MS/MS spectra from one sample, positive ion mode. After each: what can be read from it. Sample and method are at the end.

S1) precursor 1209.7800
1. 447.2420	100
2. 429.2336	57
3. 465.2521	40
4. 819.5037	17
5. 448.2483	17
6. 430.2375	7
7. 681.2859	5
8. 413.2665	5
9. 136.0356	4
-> Unassigned. Retention 4.7 min.

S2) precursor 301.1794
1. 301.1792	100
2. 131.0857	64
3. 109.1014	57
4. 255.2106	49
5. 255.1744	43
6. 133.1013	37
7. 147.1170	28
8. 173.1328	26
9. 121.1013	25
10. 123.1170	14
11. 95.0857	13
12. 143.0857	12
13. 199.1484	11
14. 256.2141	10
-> Likely formula C19H24O3 ([M+H]+, ion C19H25O3+). Retention 4.8 min.
Fragment ions: m/z 95.0857 C7H11+; m/z 109.1014 C8H13+; m/z 121.1013 C9H13+; m/z 123.1170 C9H15+; m/z 131.0857 C10H11+; m/z 133.1013 C10H13+; m/z 143.0857 C11H11+; m/z 147.1170 C11H15+; m/z 173.1328 C13H17+; m/z 199.1484 C15H19+; m/z 255.1744 C18H23O+; m/z 301.1792 C19H25O3+ (precursor)
Chance of each structure for C19H24O3 [M+H]+: Angustanoic acid G, CC(=O)c1ccc2c(c1)CCC1C(C)(C(=O)O)CCCC21C (0.49); something else (0.51)

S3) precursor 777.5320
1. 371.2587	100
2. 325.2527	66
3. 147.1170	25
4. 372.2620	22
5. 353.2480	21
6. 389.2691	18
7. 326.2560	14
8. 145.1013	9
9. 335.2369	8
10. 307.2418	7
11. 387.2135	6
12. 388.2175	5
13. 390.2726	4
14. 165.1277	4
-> Composition C48H73O8+; not identified further. Retention 4.8 min.
Fragment ions: m/z 145.1013 C11H13+; m/z 147.1170 C11H15+; m/z 165.1277 C11H17O+; m/z 307.2418 C23H31+; m/z 325.2527 C23H33O+; m/z 335.2369 C24H31O+; m/z 353.2480 C24H33O2+; m/z 371.2587 C24H35O3+; m/z 387.2135 C30H27+; m/z 389.2691 C24H37O4+

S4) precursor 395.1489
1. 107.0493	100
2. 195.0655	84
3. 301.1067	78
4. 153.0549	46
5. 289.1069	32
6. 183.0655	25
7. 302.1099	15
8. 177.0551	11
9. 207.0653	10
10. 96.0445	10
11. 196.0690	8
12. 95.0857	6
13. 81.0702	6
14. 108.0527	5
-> Likely formula C23H22O6 ([M+H]+, ion C23H23O6+). Retention 4.9 min.
Fragment ions: m/z 81.0702 C6H9+; m/z 95.0857 C7H11+; m/z 107.0493 C7H7O+; m/z 153.0549 C8H9O3+; m/z 177.0551 C10H9O3+; m/z 183.0655 C9H11O4+; m/z 195.0655 C10H11O4+; m/z 207.0653 C11H11O4+; m/z 289.1069 C16H17O5+; m/z 301.1067 C17H17O5+
Chance of each structure for C23H22O6 [M+H]+: COc1cc(O)c(Cc2ccccc2O)c(O)c1C(=O)CCc1ccc(O)cc1 (0.47); something else (0.53)

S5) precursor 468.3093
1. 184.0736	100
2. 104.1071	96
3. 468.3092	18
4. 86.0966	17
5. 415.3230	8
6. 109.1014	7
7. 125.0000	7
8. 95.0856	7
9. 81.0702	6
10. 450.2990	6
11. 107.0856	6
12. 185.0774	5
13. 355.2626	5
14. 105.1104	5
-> Lipid: LPC 14:0 (C22H46NO7P, [M+H]+). Branching and the place of the chain on the backbone are not determined. Retention 4.9 min.
Fragment ions: m/z 81.0702 C6H9+; m/z 86.0966 C5H12N+; m/z 95.0856 C7H11+; m/z 104.1071 C5H14NO+; m/z 107.0856 C8H11+; m/z 109.1014 C8H13+; m/z 125.0000 C2H6O4P+; m/z 184.0736 C5H15NO4P+; m/z 355.2626 C17H40O5P+; m/z 450.2990 C22H45NO6P+; m/z 468.3092 C22H47NO7P+ (precursor)

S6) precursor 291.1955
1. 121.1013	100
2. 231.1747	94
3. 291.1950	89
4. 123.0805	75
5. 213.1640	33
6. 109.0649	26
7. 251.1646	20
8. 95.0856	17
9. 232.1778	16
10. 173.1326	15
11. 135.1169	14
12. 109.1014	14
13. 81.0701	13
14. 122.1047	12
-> Likely formula C18H26O3 ([M+H]+, ion C18H27O3+). Retention 4.9 min.
Fragment ions: m/z 81.0701 C6H9+; m/z 95.0856 C7H11+; m/z 109.0649 C7H9O+; m/z 109.1014 C8H13+; m/z 121.1013 C9H13+; m/z 123.0805 C8H11O+; m/z 135.1169 C10H15+; m/z 173.1326 C13H17+; m/z 213.1640 C16H21+; m/z 231.1747 C16H23O+; m/z 251.1646 C15H23O3+; m/z 291.1950 C18H27O3+ (precursor)
Chance of each structure for C18H26O3 [M+H]+: COC(=O)C1(C)CCCC2(C)C3CCC(=O)C=C3CCC12 (0.28); COC(=O)C1(C)CCCC2(C)C3=CC(=O)CCC3CCC12 (0.06); C=C1CCC2C(C(=O)OC)CCCC2(C)C1C=CC(C)=O (0.05); something else (0.61)

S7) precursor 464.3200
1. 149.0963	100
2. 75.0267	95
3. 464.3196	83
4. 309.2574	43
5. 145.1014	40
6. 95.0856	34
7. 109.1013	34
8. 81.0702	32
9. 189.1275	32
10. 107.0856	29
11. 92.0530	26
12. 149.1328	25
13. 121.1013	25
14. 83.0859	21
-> Likely formula C27H45NO3S ([M+H]+, ion C27H46NO3S+). Retention 4.9 min.
Fragment ions: m/z 75.0267 C3H7S+; m/z 81.0702 C6H9+; m/z 83.0859 C6H11+; m/z 92.0530 C3H10NS+; m/z 95.0856 C7H11+; m/z 107.0856 C8H11+; m/z 109.1013 C8H13+; m/z 121.1013 C9H13+; m/z 145.1014 C11H13+; m/z 149.0963 C10H13O+; m/z 149.1328 C11H17+; m/z 189.1275 C13H17O+; m/z 309.2574 C23H33+; m/z 464.3196 C27H46NO3S+ (precursor)
Chance of each structure for C27H45NO3S [M+H]+: CSCCNC(=O)CCC(C)C1CCC2C3CCC4CC(O)CCC4(C)C3CC(=O)C12C (in silico) (0.22); something else (0.78)

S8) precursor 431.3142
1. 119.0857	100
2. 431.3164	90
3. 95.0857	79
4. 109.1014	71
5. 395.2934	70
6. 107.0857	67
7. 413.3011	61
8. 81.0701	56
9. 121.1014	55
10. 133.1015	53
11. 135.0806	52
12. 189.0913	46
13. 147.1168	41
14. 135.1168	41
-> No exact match. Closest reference: ChenoDeoxyCholic acid, CC(CCC(=O)O)C1CCC2C3C(O)CC4CC(O)CCC4(C)C3CCC12C ([M+H-H2O]+ 375.2894), shifted by +56.0262 (+C3H4O). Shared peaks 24, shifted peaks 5. Ion formula C27H43O4+. The formula is firmer than the structure. Retention 4.9 min.
Fragment ions: m/z 81.0701 C6H9+; m/z 95.0857 C7H11+; m/z 107.0857 C8H11+; m/z 109.1014 C8H13+; m/z 119.0857 C9H11+; m/z 121.1014 C9H13+; m/z 133.1015 C10H13+; m/z 135.0806 C9H11O+; m/z 135.1168 C10H15+; m/z 147.1168 C11H15+; m/z 395.2934 C27H39O2+; m/z 431.3164 C27H43O4+ (precursor)

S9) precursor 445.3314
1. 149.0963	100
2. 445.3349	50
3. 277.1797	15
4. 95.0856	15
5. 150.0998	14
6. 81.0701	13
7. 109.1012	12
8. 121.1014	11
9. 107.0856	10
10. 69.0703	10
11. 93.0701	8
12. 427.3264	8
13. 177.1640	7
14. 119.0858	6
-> Composition C28H45O4+; not identified further. Retention 4.9 min.
Fragment ions: m/z 69.0703 C5H9+; m/z 81.0701 C6H9+; m/z 93.0701 C7H9+; m/z 95.0856 C7H11+; m/z 107.0856 C8H11+; m/z 109.1012 C8H13+; m/z 119.0858 C9H11+; m/z 121.1014 C9H13+; m/z 149.0963 C10H13O+; m/z 177.1640 C13H21+; m/z 277.1797 C17H25O3+; m/z 445.3349 C28H45O4+ (precursor)

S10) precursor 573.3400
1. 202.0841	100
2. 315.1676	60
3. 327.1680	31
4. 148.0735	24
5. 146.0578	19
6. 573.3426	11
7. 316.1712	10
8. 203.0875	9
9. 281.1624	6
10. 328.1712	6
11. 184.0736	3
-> Not annotated. Retention 5.0 min.

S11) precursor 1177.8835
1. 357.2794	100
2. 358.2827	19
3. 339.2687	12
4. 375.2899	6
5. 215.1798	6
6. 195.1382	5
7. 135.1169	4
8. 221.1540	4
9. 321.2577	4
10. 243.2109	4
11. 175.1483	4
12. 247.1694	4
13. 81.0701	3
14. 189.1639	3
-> No confident match or formula. Retention 5.0 min.

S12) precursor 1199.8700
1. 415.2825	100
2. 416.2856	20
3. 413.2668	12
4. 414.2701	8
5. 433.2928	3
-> Unknown. Retention 5.0 min.

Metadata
Organism or sample type: Rattus norvegicus
Acquired on: Q Exactive
Study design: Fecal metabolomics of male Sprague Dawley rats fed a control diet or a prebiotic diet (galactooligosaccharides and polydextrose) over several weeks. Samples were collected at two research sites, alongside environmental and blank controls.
This injection: material: feces
Study: ONR RatStudy
Repository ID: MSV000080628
